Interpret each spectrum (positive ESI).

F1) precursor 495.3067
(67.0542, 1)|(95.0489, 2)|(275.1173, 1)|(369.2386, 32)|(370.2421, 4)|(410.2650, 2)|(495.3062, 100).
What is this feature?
The ion is C29H44NaO5+. Another ion of the same compound would help confirm this. (p = 0.96). Eluted at 8.2 min.
Peaks:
95.0489 C6H7O+
369.2386 C22H34NaO3+
495.3062 precursor

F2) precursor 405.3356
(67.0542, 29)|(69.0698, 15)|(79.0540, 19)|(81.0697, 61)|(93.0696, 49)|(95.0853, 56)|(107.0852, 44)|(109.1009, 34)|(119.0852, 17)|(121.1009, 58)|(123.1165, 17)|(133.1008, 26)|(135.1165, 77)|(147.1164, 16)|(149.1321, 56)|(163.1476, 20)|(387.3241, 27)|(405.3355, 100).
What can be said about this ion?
The ion is C26H45O3+. (p = 0.99). Eluted at 8.2 min.
Peaks:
67.0542 C5H7+
69.0698 C5H9+
79.0540 C6H7+
81.0697 C6H9+
93.0696 C7H9+
95.0853 C7H11+
107.0852 C8H11+
109.1009 C8H13+
119.0852 C9H11+
121.1009 C9H13+
123.1165 C9H15+
133.1008 C10H13+
135.1165 C10H15+
147.1164 C11H15+
149.1321 C11H17+
163.1476 C12H19+
387.3241 C26H43O2+ loss of H2O
405.3355 precursor

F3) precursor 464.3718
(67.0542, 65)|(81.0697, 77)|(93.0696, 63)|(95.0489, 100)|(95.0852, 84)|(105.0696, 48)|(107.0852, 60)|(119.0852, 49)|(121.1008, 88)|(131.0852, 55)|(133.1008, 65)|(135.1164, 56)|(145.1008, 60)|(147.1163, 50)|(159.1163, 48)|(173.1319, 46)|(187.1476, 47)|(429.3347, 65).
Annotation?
Best ion formula, uncertain: C28H50NO4+. (p = 0.84). Eluted at 8.2 min.
Peaks:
67.0542 C5H7+
81.0697 C6H9+
93.0696 C7H9+
95.0489 C6H7O+
95.0852 C7H11+
105.0696 C8H9+
107.0852 C8H11+
119.0852 C9H11+
121.1008 C9H13+
131.0852 C10H11+
133.1008 C10H13+
135.1164 C10H15+
145.1008 C11H13+
147.1163 C11H15+
159.1163 C12H15+
173.1319 C13H17+
187.1476 C14H19+
429.3347 C28H45O3+ loss of H2O + NH3

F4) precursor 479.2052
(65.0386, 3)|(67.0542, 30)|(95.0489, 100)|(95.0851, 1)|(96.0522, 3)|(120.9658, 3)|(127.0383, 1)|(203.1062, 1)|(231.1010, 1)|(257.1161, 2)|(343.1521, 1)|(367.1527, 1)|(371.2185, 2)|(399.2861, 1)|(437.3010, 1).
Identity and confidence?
Neutral formula C28H32O8 ([M+H-H2O]+); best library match bisorbibutenolide, SMILES CC=CC=CC(=O)C1C(C2(C)OC(=O)C(C)=C2O)C2C(=C(O)C=CC=CC)C(=O)C1(C)C(=O)C2(C)O. Class: Organoheterocyclic compounds > Dihydrofurans. Eluted at 8.3 min.
Peaks:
65.0386 C5H5+
67.0542 C5H7+ (piece *C=CC=CC)
95.0489 C6H7O+ (piece *C(=O)C=CC=CC)
127.0383 C6H7O3+ (piece *C1(C)OC(=O)C(C)=C1O)
203.1062 C13H15O2+
231.1010 C14H15O3+
257.1161 C16H17O3+
343.1521 C20H23O5+

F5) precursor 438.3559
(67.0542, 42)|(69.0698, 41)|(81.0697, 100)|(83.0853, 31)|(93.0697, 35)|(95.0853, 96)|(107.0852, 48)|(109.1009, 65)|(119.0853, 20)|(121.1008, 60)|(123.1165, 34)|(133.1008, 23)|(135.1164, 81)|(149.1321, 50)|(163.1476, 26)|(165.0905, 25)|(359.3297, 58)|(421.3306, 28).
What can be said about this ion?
Likely formula C26H44O4 ([M+NH4]+, ion C26H48NO4+). (p = 0.85). Eluted at 8.3 min.
Peaks:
67.0542 C5H7+
69.0698 C5H9+
81.0697 C6H9+
83.0853 C6H11+
93.0697 C7H9+
95.0853 C7H11+
107.0852 C8H11+
109.1009 C8H13+
119.0853 C9H11+
121.1008 C9H13+
123.1165 C9H15+
133.1008 C10H13+
135.1164 C10H15+
149.1321 C11H17+
163.1476 C12H19+
165.0905 C10H13O2+
359.3297 C25H43O+ loss of CH5NO3
421.3306 C26H45O4+ loss of NH3

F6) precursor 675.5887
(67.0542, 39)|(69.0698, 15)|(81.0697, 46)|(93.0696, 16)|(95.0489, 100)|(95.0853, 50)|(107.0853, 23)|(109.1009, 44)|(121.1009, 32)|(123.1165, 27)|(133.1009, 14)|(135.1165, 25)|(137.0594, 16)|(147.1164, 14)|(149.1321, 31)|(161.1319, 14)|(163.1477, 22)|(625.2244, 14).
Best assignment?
C43H79O5+ fits the precursor and fragments; [M+H]+ of C43H78O5. Structure not assigned. Eluted at 8.3 min.
Peaks:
67.0542 C5H7+
69.0698 C5H9+
81.0697 C6H9+
93.0696 C7H9+
95.0489 C6H7O+
95.0853 C7H11+
107.0853 C8H11+
109.1009 C8H13+
121.1009 C9H13+
123.1165 C9H15+
133.1009 C10H13+
135.1165 C10H15+
137.0594 C8H9O2+
147.1164 C11H15+
149.1321 C11H17+
161.1319 C12H17+
163.1477 C12H19+

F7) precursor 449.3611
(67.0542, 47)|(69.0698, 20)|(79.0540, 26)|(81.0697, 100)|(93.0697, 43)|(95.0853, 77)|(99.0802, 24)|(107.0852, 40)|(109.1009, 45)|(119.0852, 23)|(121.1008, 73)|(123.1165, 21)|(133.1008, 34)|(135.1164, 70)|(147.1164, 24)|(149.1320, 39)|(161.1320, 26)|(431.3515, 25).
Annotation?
Level 3: related to the [M+H]+ ion of Panaxatriol, CC1(C)CCCC(C)(C2CCC3(C)C2C(O)CC2C4(C)CCC(O)C(C)(C)C4C(O)CC23C)O1, with -C2H4 (-28.0313 Da). Likely C28H48O4, observed as [M+H]+. The link is tentative. Eluted at 8.4 min.
Peaks:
67.0542 C5H7+
69.0698 C5H9+
79.0540 C6H7+
81.0697 C6H9+
93.0697 C7H9+
95.0853 C7H11+
99.0802 C6H11O+
107.0852 C8H11+
109.1009 C8H13+
119.0852 C9H11+
121.1008 C9H13+
123.1165 C9H15+
133.1008 C10H13+
135.1164 C10H15+
147.1164 C11H15+
149.1320 C11H17+
161.1320 C12H17+

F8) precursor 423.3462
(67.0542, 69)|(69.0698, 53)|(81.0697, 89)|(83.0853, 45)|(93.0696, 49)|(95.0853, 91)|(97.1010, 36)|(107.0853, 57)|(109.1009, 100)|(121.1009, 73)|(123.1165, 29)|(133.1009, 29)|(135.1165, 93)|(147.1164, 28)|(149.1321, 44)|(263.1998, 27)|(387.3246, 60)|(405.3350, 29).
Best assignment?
The ion is C26H47O4+. (p = 0.98). Eluted at 8.4 min.
Peaks:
67.0542 C5H7+
69.0698 C5H9+
81.0697 C6H9+
83.0853 C6H11+
93.0696 C7H9+
95.0853 C7H11+
97.1010 C7H13+
107.0853 C8H11+
109.1009 C8H13+
121.1009 C9H13+
123.1165 C9H15+
133.1009 C10H13+
135.1165 C10H15+
147.1164 C11H15+
149.1321 C11H17+
263.1998 C17H27O2+
387.3246 C26H43O2+ loss of 2 H2O
405.3350 C26H45O3+ loss of H2O

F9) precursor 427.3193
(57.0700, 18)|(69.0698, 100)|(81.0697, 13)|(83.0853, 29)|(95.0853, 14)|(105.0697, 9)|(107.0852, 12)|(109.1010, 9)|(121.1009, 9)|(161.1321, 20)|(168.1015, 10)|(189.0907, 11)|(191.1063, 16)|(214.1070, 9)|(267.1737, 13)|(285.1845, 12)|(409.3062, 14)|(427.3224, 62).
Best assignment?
Unknown. Eluted at 8.5 min.

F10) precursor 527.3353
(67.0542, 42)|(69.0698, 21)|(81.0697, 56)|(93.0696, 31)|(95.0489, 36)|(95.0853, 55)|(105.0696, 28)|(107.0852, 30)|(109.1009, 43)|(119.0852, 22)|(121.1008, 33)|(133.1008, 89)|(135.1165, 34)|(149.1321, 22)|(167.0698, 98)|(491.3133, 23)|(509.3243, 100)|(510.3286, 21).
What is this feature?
Best ion formula, uncertain: C32H47O6+. (p = 0.87). Eluted at 8.6 min.
Peaks:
67.0542 C5H7+
69.0698 C5H9+
81.0697 C6H9+
93.0696 C7H9+
95.0489 C6H7O+
95.0853 C7H11+
105.0696 C8H9+
107.0852 C8H11+
109.1009 C8H13+
119.0852 C9H11+
121.1008 C9H13+
133.1008 C10H13+
135.1165 C10H15+
149.1321 C11H17+
167.0698 C9H11O3+
491.3133 C32H43O4+ loss of 2 H2O
509.3243 C32H45O5+ loss of H2O

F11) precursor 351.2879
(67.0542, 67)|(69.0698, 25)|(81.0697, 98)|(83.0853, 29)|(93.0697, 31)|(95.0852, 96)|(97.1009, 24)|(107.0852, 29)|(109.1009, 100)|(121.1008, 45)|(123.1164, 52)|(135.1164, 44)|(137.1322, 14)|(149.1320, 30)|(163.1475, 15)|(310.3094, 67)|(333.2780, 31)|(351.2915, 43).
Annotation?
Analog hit: FA 18:1;O2 | [M+H-H2O]+ | delta +54.0470 | +C4H6. That gives C22H39O3+. The scaffold is a hypothesis. Eluted at 8.6 min.
Peaks:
67.0542 C5H7+
69.0698 C5H9+
81.0697 C6H9+
83.0853 C6H11+
93.0697 C7H9+
95.0852 C7H11+
97.1009 C7H13+
107.0852 C8H11+
109.1009 C8H13+
121.1008 C9H13+
123.1164 C9H15+
135.1164 C10H15+
137.1322 C10H17+
149.1320 C11H17+
163.1475 C12H19+
333.2780 C22H37O2+ loss of H2O
351.2915 precursor

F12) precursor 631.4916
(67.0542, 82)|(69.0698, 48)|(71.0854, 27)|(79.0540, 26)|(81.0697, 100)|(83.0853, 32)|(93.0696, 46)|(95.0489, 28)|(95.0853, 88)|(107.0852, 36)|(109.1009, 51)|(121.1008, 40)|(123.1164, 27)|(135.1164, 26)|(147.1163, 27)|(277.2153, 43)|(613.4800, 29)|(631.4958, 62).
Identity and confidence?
Unassigned. Eluted at 8.6 min.

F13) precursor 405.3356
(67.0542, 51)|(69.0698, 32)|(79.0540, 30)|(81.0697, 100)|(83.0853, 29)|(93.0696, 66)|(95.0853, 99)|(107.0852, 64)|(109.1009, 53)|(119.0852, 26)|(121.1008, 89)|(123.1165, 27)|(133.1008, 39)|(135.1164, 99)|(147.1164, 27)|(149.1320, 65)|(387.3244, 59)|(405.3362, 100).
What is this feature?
The ion is C26H45O3+. (p = 0.99). Eluted at 8.6 min.
Peaks:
67.0542 C5H7+
69.0698 C5H9+
79.0540 C6H7+
81.0697 C6H9+
83.0853 C6H11+
93.0696 C7H9+
95.0853 C7H11+
107.0852 C8H11+
109.1009 C8H13+
119.0852 C9H11+
121.1008 C9H13+
123.1165 C9H15+
133.1008 C10H13+
135.1164 C10H15+
147.1164 C11H15+
149.1320 C11H17+
387.3244 C26H43O2+ loss of H2O
405.3362 precursor

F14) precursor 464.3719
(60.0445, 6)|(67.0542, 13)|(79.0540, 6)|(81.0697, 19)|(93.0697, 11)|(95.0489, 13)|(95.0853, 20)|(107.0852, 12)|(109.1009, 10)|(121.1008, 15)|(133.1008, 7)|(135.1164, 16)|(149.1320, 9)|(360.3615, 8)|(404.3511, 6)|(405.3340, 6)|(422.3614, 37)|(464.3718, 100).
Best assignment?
The ion is C28H50NO4+. (p = 0.97). Eluted at 8.7 min.
Peaks:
60.0445 C2H6NO+
67.0542 C5H7+
79.0540 C6H7+
81.0697 C6H9+
93.0697 C7H9+
95.0489 C6H7O+
95.0853 C7H11+
107.0852 C8H11+
109.1009 C8H13+
121.1008 C9H13+
133.1008 C10H13+
135.1164 C10H15+
149.1320 C11H17+
360.3615 C25H46N+
404.3511 C26H46NO2+ loss of C2H4O2
405.3340 C26H45O3+ loss of C2H5NO
422.3614 C26H48NO3+ loss of C2H2O
464.3718 precursor

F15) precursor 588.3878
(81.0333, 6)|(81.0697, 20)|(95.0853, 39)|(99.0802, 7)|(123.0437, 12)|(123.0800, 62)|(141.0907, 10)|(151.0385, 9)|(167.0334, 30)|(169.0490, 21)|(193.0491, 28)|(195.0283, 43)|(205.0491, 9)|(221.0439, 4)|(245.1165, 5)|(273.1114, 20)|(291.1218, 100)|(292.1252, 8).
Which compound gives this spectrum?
Likely formula C34H50O7 ([M+NH4]+, ion C34H54NO7+). (p = 0.98). Eluted at 8.7 min.
Peaks:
81.0333 C5H5O+
81.0697 C6H9+
95.0853 C7H11+
99.0802 C6H11O+
123.0437 C7H7O2+
123.0800 C8H11O+
141.0907 C8H13O2+
151.0385 C8H7O3+
167.0334 C8H7O4+
169.0490 C8H9O4+
193.0491 C10H9O4+
195.0283 C9H7O5+
205.0491 C11H9O4+
221.0439 C11H9O5+
245.1165 C15H17O3+
273.1114 C16H17O4+
291.1218 C16H19O5+

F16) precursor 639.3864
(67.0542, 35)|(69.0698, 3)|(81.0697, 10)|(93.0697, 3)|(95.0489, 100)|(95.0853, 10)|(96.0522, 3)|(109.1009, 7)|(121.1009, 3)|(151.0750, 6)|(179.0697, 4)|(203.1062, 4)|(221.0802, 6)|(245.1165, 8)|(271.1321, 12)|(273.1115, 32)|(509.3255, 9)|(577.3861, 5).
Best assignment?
The ion is C38H55O8+. (p = 0.94). Eluted at 8.7 min.
Peaks:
67.0542 C5H7+
81.0697 C6H9+
95.0489 C6H7O+
95.0853 C7H11+
109.1009 C8H13+
151.0750 C9H11O2+
179.0697 C10H11O3+
221.0802 C12H13O4+
245.1165 C15H17O3+
271.1321 C17H19O3+
273.1115 C16H17O4+
509.3255 C32H45O5+
577.3861 C37H53O5+ loss of CH2O3

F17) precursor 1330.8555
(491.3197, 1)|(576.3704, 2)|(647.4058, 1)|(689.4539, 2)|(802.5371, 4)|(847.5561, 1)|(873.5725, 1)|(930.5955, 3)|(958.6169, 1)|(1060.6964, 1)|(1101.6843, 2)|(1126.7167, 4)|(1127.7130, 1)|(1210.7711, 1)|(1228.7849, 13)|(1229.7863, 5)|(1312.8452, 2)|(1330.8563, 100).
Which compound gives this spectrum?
No annotation. Eluted at 8.8 min.

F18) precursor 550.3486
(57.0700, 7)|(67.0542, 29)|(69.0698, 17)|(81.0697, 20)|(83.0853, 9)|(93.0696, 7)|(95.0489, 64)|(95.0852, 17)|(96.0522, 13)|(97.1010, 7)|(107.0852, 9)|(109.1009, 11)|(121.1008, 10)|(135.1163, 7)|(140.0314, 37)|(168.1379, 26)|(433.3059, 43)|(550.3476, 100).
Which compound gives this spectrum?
The ion is C32H49NNaO5+. Another ion of the same compound would help confirm this. (p = 0.97). Eluted at 8.8 min.
Peaks:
57.0700 C4H9+
67.0542 C5H7+
69.0698 C5H9+
81.0697 C6H9+
83.0853 C6H11+
93.0696 C7H9+
95.0489 C6H7O+
95.0852 C7H11+
97.1010 C7H13+
107.0852 C8H11+
109.1009 C8H13+
121.1008 C9H13+
135.1163 C10H15+
140.0314 C4H7NNaO3+
168.1379 C10H18NO+
433.3059 C28H42NaO2+
550.3476 precursor

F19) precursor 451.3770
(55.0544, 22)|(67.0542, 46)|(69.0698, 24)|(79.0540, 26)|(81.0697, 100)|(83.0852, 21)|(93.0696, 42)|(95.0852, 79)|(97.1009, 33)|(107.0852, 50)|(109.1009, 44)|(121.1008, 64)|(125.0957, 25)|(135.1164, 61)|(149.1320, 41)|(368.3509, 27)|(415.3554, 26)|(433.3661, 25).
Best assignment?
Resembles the [M+H]+ spectrum of Panaxatriol (CC1(C)CCCC(C)(C2CCC3(C)C2C(O)CC2C4(C)CCC(O)C(C)(C)C4C(O)CC23C)O1, m/z 477.3938); the precursor differs by -C2H2. Likely C28H50O4, observed as [M+H]+. Likely change: C2H2 fewer. Treat the relationship as a lead only. Eluted at 8.8 min.
Peaks:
55.0544 C4H7+
67.0542 C5H7+
69.0698 C5H9+
79.0540 C6H7+
81.0697 C6H9+
83.0852 C6H11+
93.0696 C7H9+
95.0852 C7H11+
97.1009 C7H13+
107.0852 C8H11+
109.1009 C8H13+
121.1008 C9H13+
125.0957 C8H13O+
135.1164 C10H15+
149.1320 C11H17+

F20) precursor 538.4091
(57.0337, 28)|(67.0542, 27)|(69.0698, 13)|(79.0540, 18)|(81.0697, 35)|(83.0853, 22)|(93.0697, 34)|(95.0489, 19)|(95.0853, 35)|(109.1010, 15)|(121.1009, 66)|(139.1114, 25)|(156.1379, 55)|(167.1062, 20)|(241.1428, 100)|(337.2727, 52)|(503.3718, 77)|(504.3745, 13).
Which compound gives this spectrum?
The ion is C31H56NO6+. (p = 1.00). Eluted at 8.8 min.
Peaks:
57.0337 C3H5O+
67.0542 C5H7+
69.0698 C5H9+
79.0540 C6H7+
81.0697 C6H9+
83.0853 C6H11+
93.0697 C7H9+
95.0489 C6H7O+
95.0853 C7H11+
109.1010 C8H13+
121.1009 C9H13+
139.1114 C9H15O+
156.1379 C9H18NO+
167.1062 C10H15O2+
241.1428 C13H21O4+
337.2727 C21H37O3+
503.3718 C31H51O5+ loss of H2O + NH3

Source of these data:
Species named by the depositors: Alternaria
Instrument: Q Exactive
Material: fungal culture extract
Extract: ethyl acetate
Method: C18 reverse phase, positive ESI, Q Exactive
Time: 3 weeks
Data set: Chemical and Genetic Fungal Diversity
Tags: LCMS, ALTERNARIA
MassIVE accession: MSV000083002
